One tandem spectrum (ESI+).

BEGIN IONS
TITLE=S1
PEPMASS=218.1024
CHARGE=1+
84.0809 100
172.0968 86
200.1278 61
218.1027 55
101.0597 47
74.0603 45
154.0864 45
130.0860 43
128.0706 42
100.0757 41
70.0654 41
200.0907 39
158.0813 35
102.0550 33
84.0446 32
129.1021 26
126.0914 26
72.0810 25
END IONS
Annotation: C9H16NO5+; most likely C9H15NO5 as [M+H]+. No structure assigned. It comes off at 21 s.
Peak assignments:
  218.1027: C9H16NO5+ (precursor)
  172.0968: C8H14NO3+ (loss of CH2O2)
  158.0813: C7H12NO3+ (loss of C2H4O2)
  154.0864: C8H12NO2+ (loss of CH2O2 + H2O)
  130.0860: C6H12NO2+ (loss of C3H4O3)
  128.0706: C6H10NO2+ (loss of C3H6O3)
  126.0914: C7H12NO+ (loss of C2H4O4)
  102.0550: C4H8NO2+ (loss of C5H8O3)
  101.0597: C5H9O2+ (loss of C4H7NO3)
  100.0757: C5H10NO+ (loss of C4H6O4)
  84.0809: C5H10N+ (loss of C4H6O5)
  84.0446: C4H6NO+ (loss of C5H10O4)
  74.0603: C3H8NO+ (loss of C6H8O4)
  72.0810: C4H10N+ (loss of C5H6O5)
  70.0654: C4H8N+ (loss of C5H8O5)

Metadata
Sample origin: Rattus
Acquired on: Q Exactive
Study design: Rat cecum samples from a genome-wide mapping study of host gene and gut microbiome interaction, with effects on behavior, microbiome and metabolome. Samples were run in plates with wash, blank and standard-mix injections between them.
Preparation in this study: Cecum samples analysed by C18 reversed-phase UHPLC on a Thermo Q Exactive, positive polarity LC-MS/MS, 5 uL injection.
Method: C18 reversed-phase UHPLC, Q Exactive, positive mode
Material: cecum
Title: SEED - Rat Cecum
Keywords: SEED, CMI, rat, cecum
